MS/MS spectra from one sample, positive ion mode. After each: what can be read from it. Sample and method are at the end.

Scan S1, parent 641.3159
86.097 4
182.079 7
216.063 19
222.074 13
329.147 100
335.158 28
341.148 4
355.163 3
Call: Unassigned. Observed at 4.6 min.

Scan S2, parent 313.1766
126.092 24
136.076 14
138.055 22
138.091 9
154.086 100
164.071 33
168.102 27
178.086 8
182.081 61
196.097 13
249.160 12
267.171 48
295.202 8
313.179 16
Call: Likely formula C15H24N2O5 ([M+H]+, ion C15H25N2O5+). Estimated probability 0.81. Observed at 4.6 min.
Assigned peaks: 126.092 C7H12NO+ loss of C8H13NO4 | 136.076 C8H10NO+ loss of C7H15NO4 | 138.055 C7H8NO2+ loss of C8H17NO3 | 138.091 C8H12NO+ loss of C7H13NO4 | 154.086 C8H12NO2+ loss of C7H13NO3 | 164.071 C9H10NO2+ loss of C6H15NO3 | 168.102 C9H14NO2+ loss of C6H11NO3 | 178.086 C10H12NO2+ loss of C5H13NO3 | 182.081 C9H12NO3+ loss of C6H13NO2 | 196.097 C10H14NO3+ loss of C5H11NO2 | 249.160 C14H21N2O2+ loss of CH2O2 + H2O | 267.171 C14H23N2O3+ loss of CH2O2 | 313.179 precursor

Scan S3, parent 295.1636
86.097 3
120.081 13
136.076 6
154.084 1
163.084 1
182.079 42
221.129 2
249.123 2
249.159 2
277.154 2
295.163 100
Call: Likely formula C13H24N2O4 ([M+Na]+, ion C13H24N2NaO4+). Class: Carboxylic acids and derivatives. Estimated probability 0.91. Observed at 4.6 min.
Assigned peaks: 86.097 C5H12N+ | 120.081 C8H10N+ loss of C5H14NNaO4 | 136.076 C8H10NO+ loss of C5H14NNaO3 | 182.079 C7H13NNaO3+ loss of C6H11NO | 295.163 precursor

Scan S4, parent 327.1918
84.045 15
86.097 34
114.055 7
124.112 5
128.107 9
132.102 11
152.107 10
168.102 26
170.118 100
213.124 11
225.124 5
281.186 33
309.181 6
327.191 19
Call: Likely formula C16H26N2O5 ([M+H]+, ion C16H27N2O5+). Class: Carboxylic acids and derivatives. Estimated probability 0.91. Observed at 4.6 min.
Assigned peaks: 84.045 C4H6NO+ | 86.097 C5H12N+ | 114.055 C5H8NO2+ | 124.112 C8H14N+ | 128.107 C7H14NO+ loss of C9H13NO4 | 132.102 C6H14NO2+ loss of C10H13NO3 | 152.107 C9H14NO+ loss of C7H13NO4 | 168.102 C9H14NO2+ loss of C7H13NO3 | 170.118 C9H16NO2+ loss of C7H11NO3 | 213.124 C10H17N2O3+ loss of C6H10O2 | 225.124 C11H17N2O3+ loss of C5H10O2 | 281.186 C15H25N2O3+ loss of CH2O2 | 309.181 C16H25N2O4+ loss of H2O | 327.191 precursor

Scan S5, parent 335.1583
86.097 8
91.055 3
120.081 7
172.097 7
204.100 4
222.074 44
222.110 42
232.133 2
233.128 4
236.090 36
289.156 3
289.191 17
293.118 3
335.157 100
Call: Likely formula C15H24N2O5 ([M+Na]+, ion C15H24N2NaO5+). Class: Carboxylic acids and derivatives. Estimated probability 0.99. Observed at 4.6 min.
Assigned peaks: 86.097 C5H12N+ | 91.055 C7H7+ | 120.081 C8H10N+ | 172.097 C8H14NO3+ loss of C7H10NNaO2 | 204.100 C10H15NNaO2+ loss of C5H9NO3 | 222.074 C9H13NNaO4+ loss of C6H11NO | 222.110 C10H17NNaO3+ loss of C5H7NO2 | 232.133 C14H18NO2+ loss of CH6NNaO3 | 233.128 C13H17N2O2+ loss of C2H7NaO3 | 236.090 C10H15NNaO4+ loss of C5H9NO | 335.157 precursor

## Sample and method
Organism: Alteromonas
Mass spectrometer: Q Exactive
Genotype: wild type
Extract: PPL SPE, not acidified
Medium: iron-free medium
Title: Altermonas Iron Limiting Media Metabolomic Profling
